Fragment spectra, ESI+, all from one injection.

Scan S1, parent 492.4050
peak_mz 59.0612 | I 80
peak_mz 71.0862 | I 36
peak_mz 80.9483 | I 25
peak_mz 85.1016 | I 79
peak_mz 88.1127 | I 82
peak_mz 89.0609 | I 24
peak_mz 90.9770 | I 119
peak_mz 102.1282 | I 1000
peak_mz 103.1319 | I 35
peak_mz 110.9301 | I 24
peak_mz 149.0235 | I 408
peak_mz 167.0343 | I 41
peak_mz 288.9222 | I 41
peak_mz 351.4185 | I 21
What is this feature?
Ion formula C30H54NO4+; adduct and structure open. Class: Benzene and substituted derivatives. Retention time: 0.3 min.
Fragment ions: 85.1016 C6H13+; 149.0235 C8H5O3+; 167.0343 C8H7O4+

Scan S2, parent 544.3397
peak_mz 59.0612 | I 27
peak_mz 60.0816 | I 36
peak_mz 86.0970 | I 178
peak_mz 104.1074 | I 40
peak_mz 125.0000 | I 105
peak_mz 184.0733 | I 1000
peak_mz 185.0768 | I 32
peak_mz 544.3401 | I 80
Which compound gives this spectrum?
LPC 20:4, C28H50NO7P, [M+H]+; lysophosphatidylcholine by its class-specific fragments. Retention time: 1.1 min.
Fragment ions: 86.0970 C5H12N+; 125.0000 C2H6O4P+; 544.3401 precursor

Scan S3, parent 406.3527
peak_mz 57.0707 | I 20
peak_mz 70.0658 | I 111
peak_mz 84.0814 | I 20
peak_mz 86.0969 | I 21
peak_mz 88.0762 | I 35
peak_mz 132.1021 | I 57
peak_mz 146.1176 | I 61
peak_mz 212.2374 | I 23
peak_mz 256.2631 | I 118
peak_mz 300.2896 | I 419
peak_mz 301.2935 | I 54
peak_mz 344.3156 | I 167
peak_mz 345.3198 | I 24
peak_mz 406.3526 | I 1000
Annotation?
Ion formula C22H48NO5+; adduct and structure open. Class: Organonitrogen compounds. Retention time: 0.9 min.
Fragment ions: 57.0707 C4H9+; 70.0658 C4H8N+; 84.0814 C5H10N+; 86.0969 C5H12N+; 88.0762 C4H10NO+; 132.1021 C6H14NO2+; 146.1176 C7H16NO2+; 212.2374 C14H30N+; 256.2631 C16H34NO+; 300.2896 C18H38NO2+; 344.3156 C20H42NO3+; 406.3526 precursor

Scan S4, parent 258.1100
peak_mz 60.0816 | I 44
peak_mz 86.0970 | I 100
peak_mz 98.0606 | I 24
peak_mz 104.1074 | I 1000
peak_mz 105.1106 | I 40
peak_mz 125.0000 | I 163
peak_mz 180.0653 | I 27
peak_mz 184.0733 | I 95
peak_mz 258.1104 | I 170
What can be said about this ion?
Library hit: Glycero-3-phosphocholine; C8H21NO6P; [M]+; C[N+](C)(C)CCOP(=O)(O)OCC(O)CO. Belongs to Lipids and lipid-like molecules > Glycerophospholipids. Retention time: 0.6 min.
Fragment ions: 60.0816 C3H10N+; 86.0970 C5H12N+; 104.1074 C5H14NO+; 125.0000 C2H6O4P+; 258.1104 precursor

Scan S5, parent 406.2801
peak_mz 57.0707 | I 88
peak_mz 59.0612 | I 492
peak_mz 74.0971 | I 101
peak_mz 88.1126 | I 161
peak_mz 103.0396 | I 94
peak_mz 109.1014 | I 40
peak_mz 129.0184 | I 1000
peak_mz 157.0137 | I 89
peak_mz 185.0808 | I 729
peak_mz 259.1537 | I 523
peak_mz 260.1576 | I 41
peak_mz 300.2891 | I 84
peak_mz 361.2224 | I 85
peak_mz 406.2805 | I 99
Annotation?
Likely formula C20H36O7 ([M+NH4]+, ion C20H40NO7+). Class: Carboxylic acids and derivatives. Retention time: 1.1 min.
Structure candidates for C20H36O7 [M+NH4]+, most likely first: CCCCCCOC(=O)C(O)(CC(=O)OCCCC)CC(=O)OCCCC, p=0.22; CCCCCCOC(=O)CC(O)(CC(=O)OCCCC)C(=O)OCCCC (in silico), p=0.13; not listed, p=0.65
Fragment ions: 57.0707 C4H9+; 103.0396 C4H7O3+; 109.1014 C8H13+; 129.0184 C5H5O4+; 157.0137 C6H5O5+; 185.0808 C9H13O4+; 259.1537 C13H23O5+; 300.2891 C18H38NO2+; 361.2224 C18H33O7+; 406.2805 precursor

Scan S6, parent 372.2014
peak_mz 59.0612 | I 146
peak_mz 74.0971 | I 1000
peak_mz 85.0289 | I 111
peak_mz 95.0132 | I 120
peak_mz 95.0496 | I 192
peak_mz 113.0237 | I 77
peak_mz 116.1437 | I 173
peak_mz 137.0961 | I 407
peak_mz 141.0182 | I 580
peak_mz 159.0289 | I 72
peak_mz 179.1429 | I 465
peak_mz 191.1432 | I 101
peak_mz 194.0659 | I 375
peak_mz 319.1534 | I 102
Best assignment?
Ion formula C18H30NO7+; adduct and structure open. Retention time: 0.8 min.
Fragment ions: 85.0289 C4H5O2+; 95.0132 C5H3O2+; 95.0496 C6H7O+; 113.0237 C5H5O3+; 137.0961 C9H13O+; 141.0182 C6H5O4+; 159.0289 C6H7O5+; 179.1429 C12H19O+; 191.1432 C13H19O+; 194.0659 C6H12NO6+; 319.1534 C18H23O5+

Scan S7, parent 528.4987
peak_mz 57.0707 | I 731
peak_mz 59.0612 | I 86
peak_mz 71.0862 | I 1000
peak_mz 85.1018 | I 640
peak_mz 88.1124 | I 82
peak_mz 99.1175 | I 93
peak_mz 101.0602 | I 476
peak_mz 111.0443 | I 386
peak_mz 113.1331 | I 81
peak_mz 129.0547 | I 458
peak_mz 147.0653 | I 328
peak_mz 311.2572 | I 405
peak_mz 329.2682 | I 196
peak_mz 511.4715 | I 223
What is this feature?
Ion formula C32H66NO4+; adduct and structure open. Class: Fatty Acyls. Retention time: 0.5 min.
Fragment ions: 57.0707 C4H9+; 71.0862 C5H11+; 85.1018 C6H13+; 99.1175 C7H15+; 101.0602 C5H9O2+; 111.0443 C6H7O2+; 113.1331 C8H17+; 129.0547 C6H9O3+; 147.0653 C6H11O4+; 329.2682 C19H37O4+; 511.4715 C32H63O4+

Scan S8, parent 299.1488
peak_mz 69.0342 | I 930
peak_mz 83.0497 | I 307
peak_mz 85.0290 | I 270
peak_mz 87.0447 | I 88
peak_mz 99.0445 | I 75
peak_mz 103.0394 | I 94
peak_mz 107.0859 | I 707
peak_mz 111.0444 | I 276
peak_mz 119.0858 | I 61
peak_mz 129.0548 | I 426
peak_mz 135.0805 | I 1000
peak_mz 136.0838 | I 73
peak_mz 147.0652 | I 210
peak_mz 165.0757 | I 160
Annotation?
Likely formula C15H22O6 ([M+H]+, ion C15H23O6+). Retention time: 0.8 min.
Structure candidates for C15H22O6 [M+H]+, most likely first: Cc1ccc(C2OCC(O)C(C(O)C(O)CO)O2)cc1C, p=0.14; Cc1ccc(C2OC(CO)C(O)C(C(O)CO)O2)cc1C, p=0.11; Cc1ccc(C2OCC(O)C(C(O)C(O)CO)O2)c(C)c1, p=0.05; not listed, p=0.70
Fragment ions: 69.0342 C4H5O+; 83.0497 C5H7O+; 85.0290 C4H5O2+; 87.0447 C4H7O2+; 99.0445 C5H7O2+; 103.0394 C4H7O3+; 107.0859 C8H11+; 111.0444 C6H7O2+; 119.0858 C9H11+; 129.0548 C6H9O3+; 135.0805 C9H11O+; 147.0652 C6H11O4+; 165.0757 C6H13O5+

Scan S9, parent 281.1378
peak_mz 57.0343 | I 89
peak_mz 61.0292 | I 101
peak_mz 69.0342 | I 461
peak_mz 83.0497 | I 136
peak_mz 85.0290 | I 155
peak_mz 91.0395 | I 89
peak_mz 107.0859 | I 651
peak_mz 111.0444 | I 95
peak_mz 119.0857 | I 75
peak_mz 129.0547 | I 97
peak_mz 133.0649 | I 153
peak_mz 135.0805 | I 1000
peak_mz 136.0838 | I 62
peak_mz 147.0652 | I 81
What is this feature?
Ion formula C15H21O5+; adduct and structure open. Retention time: 0.9 min.
Fragment ions: 57.0343 C3H5O+; 61.0292 C2H5O2+; 69.0342 C4H5O+; 83.0497 C5H7O+; 85.0290 C4H5O2+; 91.0395 C3H7O3+; 107.0859 C8H11+; 111.0444 C6H7O2+; 119.0857 C9H11+; 129.0547 C6H9O3+; 133.0649 C9H9O+; 135.0805 C9H11O+; 147.0652 C6H11O4+

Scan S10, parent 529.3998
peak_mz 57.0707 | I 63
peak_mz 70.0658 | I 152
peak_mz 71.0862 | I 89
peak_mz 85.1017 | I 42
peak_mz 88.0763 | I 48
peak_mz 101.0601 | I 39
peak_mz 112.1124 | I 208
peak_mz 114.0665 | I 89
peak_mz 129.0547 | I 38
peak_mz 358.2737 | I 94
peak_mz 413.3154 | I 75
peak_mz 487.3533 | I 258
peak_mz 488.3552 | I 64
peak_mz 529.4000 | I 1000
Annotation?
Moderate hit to Rocuronium, C=CC[N+]1(C2CC3C4CCC5CC(O)C(N6CCOCC6)CC5(C)C4CCC3(C)C2OC(C)=O)CCCC1; C32H53N2O4 as [M]+. The formula is firmer than the structure. Compound class: Steroids and steroid derivatives. Retention time: 0.7 min.
Fragment ions: 70.0658 C4H8N+; 88.0763 C4H10NO+; 112.1124 C7H14N+; 358.2737 C23H36NO2+; 413.3154 C26H41N2O2+; 487.3533 C29H47N2O4+; 529.4000 precursor

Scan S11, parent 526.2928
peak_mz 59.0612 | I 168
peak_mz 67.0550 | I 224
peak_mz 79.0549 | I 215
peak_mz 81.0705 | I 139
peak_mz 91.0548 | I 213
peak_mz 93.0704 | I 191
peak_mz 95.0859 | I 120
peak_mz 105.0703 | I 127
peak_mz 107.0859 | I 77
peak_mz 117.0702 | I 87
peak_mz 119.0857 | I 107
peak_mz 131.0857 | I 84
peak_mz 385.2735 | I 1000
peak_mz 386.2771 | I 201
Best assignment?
[M+H]+ of LPE 22:6, C27H44NO7P (rule-based lipid annotation). Retention time: 1.1 min.
Fragment ions: 67.0550 C5H7+; 79.0549 C6H7+; 81.0705 C6H9+; 91.0548 C7H7+; 93.0704 C7H9+; 95.0859 C7H11+; 105.0703 C8H9+; 107.0859 C8H11+; 117.0702 C9H9+; 119.0857 C9H11+; 131.0857 C10H11+

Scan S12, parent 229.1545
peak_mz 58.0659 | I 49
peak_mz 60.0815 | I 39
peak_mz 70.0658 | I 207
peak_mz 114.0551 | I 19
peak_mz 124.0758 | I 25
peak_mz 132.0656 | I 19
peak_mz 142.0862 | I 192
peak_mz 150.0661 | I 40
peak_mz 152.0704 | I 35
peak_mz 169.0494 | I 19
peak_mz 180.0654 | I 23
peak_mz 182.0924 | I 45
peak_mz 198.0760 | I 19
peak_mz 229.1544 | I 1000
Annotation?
Ion formula C11H21N2O3+; adduct and structure open. Retention time: 0.7 min.
Structure candidates for C11H20N2O3 [M]+, most likely first: Tmap, CC(C(=O)N1CCCC1C(=O)[O-])[N+](C)(C)C, p=0.17; not listed, p=0.83
Fragment ions: 58.0659 C3H8N+; 60.0815 C3H10N+; 70.0658 C4H8N+; 114.0551 C5H8NO2+; 124.0758 C7H10NO+; 132.0656 C5H10NO3+; 142.0862 C7H12NO2+; 152.0704 C8H10NO2+; 229.1544 precursor

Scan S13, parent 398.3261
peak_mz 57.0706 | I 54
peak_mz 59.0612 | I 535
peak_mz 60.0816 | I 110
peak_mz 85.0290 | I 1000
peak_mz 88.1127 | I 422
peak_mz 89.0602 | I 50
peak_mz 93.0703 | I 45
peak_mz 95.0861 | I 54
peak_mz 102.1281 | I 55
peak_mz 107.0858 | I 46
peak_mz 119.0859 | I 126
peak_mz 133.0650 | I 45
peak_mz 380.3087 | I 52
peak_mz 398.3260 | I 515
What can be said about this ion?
acylcarnitine; CAR 16:1; C23H43NO4; [M+H]+. Retention time: 1.2 min.
Fragment ions: 57.0706 C4H9+; 60.0816 C3H10N+; 85.0290 C4H5O2+; 88.1127 C5H14N+; 93.0703 C7H9+; 95.0861 C7H11+; 102.1281 C6H16N+; 107.0858 C8H11+; 119.0859 C9H11+; 133.0650 C9H9O+; 398.3260 precursor

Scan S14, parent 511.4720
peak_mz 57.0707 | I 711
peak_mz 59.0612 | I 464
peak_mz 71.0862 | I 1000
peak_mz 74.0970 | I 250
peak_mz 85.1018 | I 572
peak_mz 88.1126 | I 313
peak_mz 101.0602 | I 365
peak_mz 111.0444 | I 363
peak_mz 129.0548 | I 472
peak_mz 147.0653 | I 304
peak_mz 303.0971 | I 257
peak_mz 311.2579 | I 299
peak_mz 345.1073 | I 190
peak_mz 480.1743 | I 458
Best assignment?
Ion formula C32H63O4+; adduct and structure open. Class: Fatty Acyls. Retention time: 0.7 min.
Fragment ions: 57.0707 C4H9+; 71.0862 C5H11+; 85.1018 C6H13+; 101.0602 C5H9O2+; 111.0444 C6H7O2+; 129.0548 C6H9O3+; 147.0653 C6H11O4+; 311.2579 C19H35O3+

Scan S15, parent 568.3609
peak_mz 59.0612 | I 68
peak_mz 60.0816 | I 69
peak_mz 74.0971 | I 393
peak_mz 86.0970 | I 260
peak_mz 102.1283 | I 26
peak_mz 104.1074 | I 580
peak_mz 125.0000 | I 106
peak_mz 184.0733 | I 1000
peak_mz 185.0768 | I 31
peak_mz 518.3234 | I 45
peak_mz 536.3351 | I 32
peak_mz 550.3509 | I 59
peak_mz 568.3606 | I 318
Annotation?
Likely formula C27H54NO9P ([M+H]+, ion C27H55NO9P+). Class: Glycerophospholipids. Retention time: 0.8 min.
Structure candidates for C27H54NO9P [M+H]+, most likely first: COC(=O)CCCCCCCCCCCCCCCCC(=O)OCC(O)COP(=O)([O-])OCC[N+](C)(C)C (in silico), p=0.14; not listed, p=0.86
Fragment ions: 60.0816 C3H10N+; 74.0971 C4H12N+; 86.0970 C5H12N+; 104.1074 C5H14NO+; 125.0000 C2H6O4P+; 518.3234 C26H49NO7P+; 550.3509 C27H53NO8P+; 568.3606 precursor

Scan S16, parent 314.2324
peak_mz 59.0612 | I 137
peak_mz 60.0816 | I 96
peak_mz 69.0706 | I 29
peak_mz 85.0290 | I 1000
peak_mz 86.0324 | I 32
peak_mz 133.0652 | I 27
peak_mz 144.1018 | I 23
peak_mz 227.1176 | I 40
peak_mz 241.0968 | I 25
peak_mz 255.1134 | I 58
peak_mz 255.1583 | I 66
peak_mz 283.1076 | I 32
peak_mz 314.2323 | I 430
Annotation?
[M+H]+ of CAR 10:1, C17H31NO4 (rule-based lipid annotation). Retention time: 0.8 min.
Fragment ions: 60.0816 C3H10N+; 85.0290 C4H5O2+; 255.1583 C14H23O4+; 314.2323 precursor

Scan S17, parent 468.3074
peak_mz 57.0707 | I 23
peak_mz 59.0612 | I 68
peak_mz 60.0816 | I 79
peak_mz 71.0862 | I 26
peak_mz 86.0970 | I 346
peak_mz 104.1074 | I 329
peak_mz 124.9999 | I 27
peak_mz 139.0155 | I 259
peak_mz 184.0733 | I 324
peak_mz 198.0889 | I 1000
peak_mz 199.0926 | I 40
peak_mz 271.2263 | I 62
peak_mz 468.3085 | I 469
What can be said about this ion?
[M+H]+ of LPC 14:0, C22H46NO7P (rule-based lipid annotation). Retention time: 1.0 min.
Fragment ions: 60.0816 C3H10N+; 86.0970 C5H12N+; 104.1074 C5H14NO+; 139.0155 C3H8O4P+; 198.0889 C6H17NO4P+; 271.2263 C16H31O3+; 468.3085 precursor

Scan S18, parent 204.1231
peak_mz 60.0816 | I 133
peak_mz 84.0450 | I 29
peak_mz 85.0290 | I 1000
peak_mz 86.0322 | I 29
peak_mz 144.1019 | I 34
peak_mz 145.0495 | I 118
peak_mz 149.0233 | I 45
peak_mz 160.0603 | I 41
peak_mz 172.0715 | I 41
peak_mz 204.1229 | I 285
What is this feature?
Putatively Acetylcarnitine (C9H18NO4, [M]+): CC(=O)OC(CC(=O)O)C[N+](C)(C)C In shorthand, CAR 2:0. Compound class: Lipids and lipid-like molecules > Fatty Acyls. Retention time: 0.6 min.
Fragment ions: 60.0816 C3H10N+ protonated trimethylamine; 85.0290 C4H5O2+ acylcarnitine marker; 144.1019 C7H14NO2+; 145.0495 C6H9O4+; 204.1229 precursor

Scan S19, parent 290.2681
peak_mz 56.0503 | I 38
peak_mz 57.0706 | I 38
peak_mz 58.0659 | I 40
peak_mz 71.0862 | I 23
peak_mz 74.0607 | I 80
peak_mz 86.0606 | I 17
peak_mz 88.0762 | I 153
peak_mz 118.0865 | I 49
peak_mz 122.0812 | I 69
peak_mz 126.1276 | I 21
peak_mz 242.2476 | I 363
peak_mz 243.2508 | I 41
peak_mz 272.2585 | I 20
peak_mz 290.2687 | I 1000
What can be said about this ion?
Likely formula C16H35NO3 ([M+H]+, ion C16H36NO3+). Class: Organonitrogen compounds. Retention time: 0.9 min.
Structure candidates for C16H35NO3 [M+H]+, most likely first: N,N-bis(2-hydroxyethyl)dodecan-1-amine oxide, CCCCCCCCCCCC[N+]([O-])(CCO)CCO, p=0.49; not listed, p=0.51
Fragment ions: 56.0503 C3H6N+; 57.0706 C4H9+; 58.0659 C3H8N+; 71.0862 C5H11+; 74.0607 C3H8NO+; 86.0606 C4H8NO+; 88.0762 C4H10NO+; 118.0865 C5H12NO2+; 122.0812 C4H12NO3+; 126.1276 C8H16N+; 242.2476 C15H32NO+; 272.2585 C16H34NO2+; 290.2687 precursor

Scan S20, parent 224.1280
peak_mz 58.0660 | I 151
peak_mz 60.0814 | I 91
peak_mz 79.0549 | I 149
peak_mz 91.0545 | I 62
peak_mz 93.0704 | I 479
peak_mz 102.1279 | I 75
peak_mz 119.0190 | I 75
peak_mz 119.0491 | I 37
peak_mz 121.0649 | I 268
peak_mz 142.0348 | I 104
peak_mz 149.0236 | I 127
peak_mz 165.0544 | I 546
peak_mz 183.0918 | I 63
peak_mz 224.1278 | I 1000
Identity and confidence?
Ion formula C12H18NO3+; adduct and structure open. Retention time: 0.4 min.
Structure candidates for C12H18NO3 [M]+, most likely first: tyrosine betaine, C[N+](C)(C)C(Cc1ccc(O)cc1)C(=O)O, p=0.10; C[N+](C)(C)CC(OC(=O)O)c1ccccc1 (in silico), p=0.05; not listed, p=0.85
Fragment ions: 58.0660 C3H8N+; 60.0814 C3H10N+; 79.0549 C6H7+; 91.0545 C7H7+; 93.0704 C7H9+; 119.0491 C8H7O+; 121.0649 C8H9O+; 165.0544 C9H9O3+; 224.1278 precursor

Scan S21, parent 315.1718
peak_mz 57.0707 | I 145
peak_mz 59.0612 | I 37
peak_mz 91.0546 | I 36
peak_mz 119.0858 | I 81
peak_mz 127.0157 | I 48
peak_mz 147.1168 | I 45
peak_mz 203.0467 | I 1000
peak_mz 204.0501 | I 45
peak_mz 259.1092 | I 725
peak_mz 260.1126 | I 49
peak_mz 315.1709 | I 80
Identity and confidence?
Likely formula C16H27O4P ([M+H]+, ion C16H28O4P+). Class: Organic phosphoric acids and derivatives. Retention time: 1.2 min.
Structure candidates for C16H27O4P [M+H]+, most likely first: COP(=O)(OC)Oc1ccc(C(C)(C)C)cc1C(C)(C)C (in silico), p=0.19; not listed, p=0.81
Fragment ions: 57.0707 C4H9+; 119.0858 C9H11+; 127.0157 C2H8O4P+; 147.1168 C11H15+; 203.0467 C8H12O4P+; 259.1092 C12H20O4P+; 315.1709 precursor

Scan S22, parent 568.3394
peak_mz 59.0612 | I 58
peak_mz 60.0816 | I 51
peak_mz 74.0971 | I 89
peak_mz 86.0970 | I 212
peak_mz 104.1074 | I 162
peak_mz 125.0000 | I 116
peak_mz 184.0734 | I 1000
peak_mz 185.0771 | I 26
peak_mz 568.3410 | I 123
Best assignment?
LPC 22:6, C30H50NO7P, [M+H]+; lysophosphatidylcholine by its class-specific fragments. Retention time: 1.1 min.
Fragment ions: 60.0816 C3H10N+; 74.0971 C4H12N+; 86.0970 C5H12N+; 104.1074 C5H14NO+; 125.0000 C2H6O4P+; 568.3410 precursor

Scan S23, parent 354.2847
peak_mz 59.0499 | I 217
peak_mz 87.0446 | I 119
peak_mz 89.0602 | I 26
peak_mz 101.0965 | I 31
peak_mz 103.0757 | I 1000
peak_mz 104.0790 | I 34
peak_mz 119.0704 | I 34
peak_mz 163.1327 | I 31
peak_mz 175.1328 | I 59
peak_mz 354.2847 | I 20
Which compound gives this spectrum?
Likely formula C17H36O6 ([M+NH4]+, ion C17H40NO6+). Class: Organooxygen compounds. Retention time: 0.0 min.
Structure candidates for C17H36O6 [M+NH4]+, most likely first: CCCCOCCOCCOCOCCOCCOCCCC, p=0.42; not listed, p=0.58
Fragment ions: 59.0499 C3H7O+; 87.0446 C4H7O2+; 103.0757 C5H11O2+; 175.1328 C9H19O3+; 354.2847 precursor

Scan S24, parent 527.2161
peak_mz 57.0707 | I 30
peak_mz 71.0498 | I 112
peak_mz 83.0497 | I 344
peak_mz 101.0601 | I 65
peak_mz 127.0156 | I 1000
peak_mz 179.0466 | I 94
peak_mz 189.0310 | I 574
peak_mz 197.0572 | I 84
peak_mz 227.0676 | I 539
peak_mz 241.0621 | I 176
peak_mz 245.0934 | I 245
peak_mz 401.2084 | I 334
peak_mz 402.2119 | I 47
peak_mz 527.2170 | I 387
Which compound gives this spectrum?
Likely formula C22H40O10P2 ([M+H]+, ion C22H41O10P2+). Retention time: 0.9 min.
Structure candidates for C22H40O10P2 [M+H]+, most likely first: COP(=O)(OC)OCC(CO)(CO)COP(=O)(OC)Oc1ccc(C(C)(C)C)cc1C(C)(C)C (in silico), p=0.13; COP(=O)(OC)OCC(CO)(CO)COP(=O)(OC)Oc1c(C(C)(C)C)cccc1C(C)(C)C (in silico), p=0.04; not listed, p=0.83
Fragment ions: 71.0498 C4H7O+; 83.0497 C5H7O+; 101.0601 C5H9O2+; 127.0156 C2H8O4P+; 179.0466 C6H12O4P+; 189.0310 C7H10O4P+; 197.0572 C6H14O5P+; 227.0676 C7H16O6P+; 241.0621 C11H14O4P+; 245.0934 C11H18O4P+; 401.2084 C20H34O6P+; 527.2170 precursor

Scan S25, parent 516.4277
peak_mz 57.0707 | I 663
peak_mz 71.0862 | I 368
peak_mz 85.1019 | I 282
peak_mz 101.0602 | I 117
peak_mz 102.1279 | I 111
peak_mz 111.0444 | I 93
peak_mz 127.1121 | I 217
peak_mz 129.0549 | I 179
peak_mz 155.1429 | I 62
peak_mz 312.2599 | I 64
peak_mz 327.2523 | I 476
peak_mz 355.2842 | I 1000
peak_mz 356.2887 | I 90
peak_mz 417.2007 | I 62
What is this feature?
Likely formula C29H54O6 ([M+NH4]+, ion C29H58NO6+). Class: Glycerolipids. Retention time: 0.1 min.
Fragment ions: 57.0707 C4H9+; 71.0862 C5H11+; 85.1019 C6H13+; 101.0602 C5H9O2+; 111.0444 C6H7O2+; 127.1121 C8H15O+; 129.0549 C6H9O3+; 155.1429 C10H19O+; 327.2523 C19H35O4+; 355.2842 C21H39O4+

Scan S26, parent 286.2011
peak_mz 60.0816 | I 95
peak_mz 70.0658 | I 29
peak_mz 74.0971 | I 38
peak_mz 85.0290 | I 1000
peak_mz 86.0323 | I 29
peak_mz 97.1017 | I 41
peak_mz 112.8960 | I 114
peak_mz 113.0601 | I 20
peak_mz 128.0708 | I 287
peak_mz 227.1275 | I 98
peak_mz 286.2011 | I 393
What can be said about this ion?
[M+H]+ of CAR 8:1, C15H27NO4 (rule-based lipid annotation). Retention time: 0.7 min.
Fragment ions: 60.0816 C3H10N+; 85.0290 C4H5O2+; 97.1017 C7H13+; 128.0708 C6H10NO2+; 227.1275 C12H19O4+; 286.2011 precursor

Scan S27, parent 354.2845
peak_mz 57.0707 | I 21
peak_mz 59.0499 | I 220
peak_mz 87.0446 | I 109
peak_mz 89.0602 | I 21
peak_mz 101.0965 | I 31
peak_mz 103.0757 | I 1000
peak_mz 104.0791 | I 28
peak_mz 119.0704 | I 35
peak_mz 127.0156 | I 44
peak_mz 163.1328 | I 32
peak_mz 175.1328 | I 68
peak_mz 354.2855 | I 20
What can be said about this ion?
Likely formula C17H36O6 ([M+NH4]+, ion C17H40NO6+). Class: Organooxygen compounds. Retention time: 0.8 min.
Structure candidates for C17H36O6 [M+NH4]+, most likely first: CCCCOCCOCCOCOCCOCCOCCCC, p=0.42; not listed, p=0.58
Fragment ions: 59.0499 C3H7O+; 87.0446 C4H7O2+; 103.0757 C5H11O2+; 175.1328 C9H19O3+; 354.2855 precursor

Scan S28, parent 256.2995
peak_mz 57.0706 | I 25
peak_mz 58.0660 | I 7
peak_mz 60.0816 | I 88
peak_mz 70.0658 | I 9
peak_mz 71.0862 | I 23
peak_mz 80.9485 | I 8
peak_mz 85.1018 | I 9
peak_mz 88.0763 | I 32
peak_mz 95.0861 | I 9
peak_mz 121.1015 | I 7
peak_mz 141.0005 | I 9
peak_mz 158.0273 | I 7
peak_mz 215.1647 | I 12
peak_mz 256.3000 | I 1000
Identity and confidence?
Ion formula C17H38N+; adduct and structure open. Class: Organonitrogen compounds. Retention time: 1.1 min.
Fragment ions: 57.0706 C4H9+; 58.0660 C3H8N+; 60.0816 C3H10N+; 71.0862 C5H11+; 85.1018 C6H13+; 256.3000 precursor

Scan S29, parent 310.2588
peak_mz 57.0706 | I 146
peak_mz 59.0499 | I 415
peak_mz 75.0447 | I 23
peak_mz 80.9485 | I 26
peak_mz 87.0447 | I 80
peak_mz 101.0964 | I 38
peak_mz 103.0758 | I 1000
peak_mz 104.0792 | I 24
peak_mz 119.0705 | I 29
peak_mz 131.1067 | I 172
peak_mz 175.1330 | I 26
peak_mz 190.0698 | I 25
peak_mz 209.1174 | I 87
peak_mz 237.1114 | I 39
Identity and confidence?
Likely formula C15H32O5 ([M+NH4]+, ion C15H36NO5+). Class: Organooxygen compounds. Retention time: 0.5 min.
Structure candidates for C15H32O5 [M+NH4]+, most likely first: CCCCOCCOCCOCOCCOCCCC (in silico), p=0.19; not listed, p=0.81
Fragment ions: 57.0706 C4H9+; 59.0499 C3H7O+; 87.0447 C4H7O2+; 103.0758 C5H11O2+; 131.1067 C7H15O2+

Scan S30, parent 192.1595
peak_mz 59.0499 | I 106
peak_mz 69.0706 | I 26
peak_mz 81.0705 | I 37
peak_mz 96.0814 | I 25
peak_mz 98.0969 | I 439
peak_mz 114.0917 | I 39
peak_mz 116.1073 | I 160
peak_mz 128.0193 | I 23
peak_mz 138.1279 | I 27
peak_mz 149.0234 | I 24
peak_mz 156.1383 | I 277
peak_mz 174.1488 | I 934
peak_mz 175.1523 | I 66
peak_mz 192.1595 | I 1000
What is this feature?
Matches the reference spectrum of Triisopropanolamine. Formula C9H21NO3, ion [M+H]+, structure CC(O)CN(CC(C)O)CC(C)O. Retention time: 0.8 min.
Fragment ions: 59.0499 C3H7O+; 81.0705 C6H9+; 96.0814 C6H10N+; 98.0969 C6H12N+; 114.0917 C6H12NO+; 116.1073 C6H14NO+; 138.1279 C9H16N+; 156.1383 C9H18NO+; 174.1488 C9H20NO2+; 192.1595 precursor

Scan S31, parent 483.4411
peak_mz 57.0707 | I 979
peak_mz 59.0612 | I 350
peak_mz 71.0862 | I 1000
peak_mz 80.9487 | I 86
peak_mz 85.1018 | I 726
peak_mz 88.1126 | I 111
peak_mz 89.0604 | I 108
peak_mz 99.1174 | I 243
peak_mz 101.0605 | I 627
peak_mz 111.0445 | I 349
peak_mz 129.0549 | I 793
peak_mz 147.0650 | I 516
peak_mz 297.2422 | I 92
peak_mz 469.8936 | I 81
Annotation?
Likely formula C30H58O4 ([M+H]+, ion C30H59O4+). Class: Fatty Acyls. Retention time: 0.1 min.
Structure candidates for C30H58O4 [M+H]+, most likely first: bis(10-methylundecyl) hexanedioate, CC(C)CCCCCCCCCOC(=O)CCCCC(=O)OCCCCCCCCCC(C)C, p=0.24; didodecyl hexanedioate, CCCCCCCCCCCCOC(=O)CCCCC(=O)OCCCCCCCCCCCC, p=0.09; bis(2-ethyldecyl) hexanedioate, CCCCCCCCC(CC)COC(=O)CCCCC(=O)OCC(CC)CCCCCCCC, p=0.05; bis(2-butyloctyl) hexanedioate, CCCCCCC(CCCC)COC(=O)CCCCC(=O)OCC(CCCC)CCCCCC, p=0.04; not listed, p=0.58
Fragment ions: 57.0707 C4H9+; 71.0862 C5H11+; 85.1018 C6H13+; 99.1174 C7H15+; 101.0605 C5H9O2+; 111.0445 C6H7O2+; 129.0549 C6H9O3+; 147.0650 C6H11O4+; 297.2422 C18H33O3+

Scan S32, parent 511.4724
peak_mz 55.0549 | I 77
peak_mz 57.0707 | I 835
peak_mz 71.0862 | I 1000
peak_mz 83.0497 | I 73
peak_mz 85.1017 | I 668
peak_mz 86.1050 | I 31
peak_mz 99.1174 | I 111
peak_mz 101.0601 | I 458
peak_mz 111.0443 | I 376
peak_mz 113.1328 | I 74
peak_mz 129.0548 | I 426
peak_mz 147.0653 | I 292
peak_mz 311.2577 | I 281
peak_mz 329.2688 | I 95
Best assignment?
Ion formula C32H63O4+; adduct and structure open. Class: Fatty Acyls. Retention time: 0.3 min.
Fragment ions: 55.0549 C4H7+; 57.0707 C4H9+; 71.0862 C5H11+; 83.0497 C5H7O+; 85.1017 C6H13+; 99.1174 C7H15+; 101.0601 C5H9O2+; 111.0443 C6H7O2+; 113.1328 C8H17+; 129.0548 C6H9O3+; 147.0653 C6H11O4+; 311.2577 C19H35O3+; 329.2688 C19H37O4+

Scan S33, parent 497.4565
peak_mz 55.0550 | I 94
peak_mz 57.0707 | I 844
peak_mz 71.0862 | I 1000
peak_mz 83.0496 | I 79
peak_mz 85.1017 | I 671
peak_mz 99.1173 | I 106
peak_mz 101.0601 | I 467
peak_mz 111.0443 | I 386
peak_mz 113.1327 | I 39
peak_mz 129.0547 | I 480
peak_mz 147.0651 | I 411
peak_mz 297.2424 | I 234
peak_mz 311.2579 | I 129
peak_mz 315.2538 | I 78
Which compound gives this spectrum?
Ion formula C31H61O4+; adduct and structure open. Class: Fatty Acyls. Retention time: 0.2 min.
Fragment ions: 55.0550 C4H7+; 57.0707 C4H9+; 71.0862 C5H11+; 83.0496 C5H7O+; 85.1017 C6H13+; 99.1173 C7H15+; 101.0601 C5H9O2+; 111.0443 C6H7O2+; 129.0547 C6H9O3+; 147.0651 C6H11O4+; 297.2424 C18H33O3+; 311.2579 C19H35O3+; 315.2538 C18H35O4+

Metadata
Organism or sample type: Homo sapiens
Run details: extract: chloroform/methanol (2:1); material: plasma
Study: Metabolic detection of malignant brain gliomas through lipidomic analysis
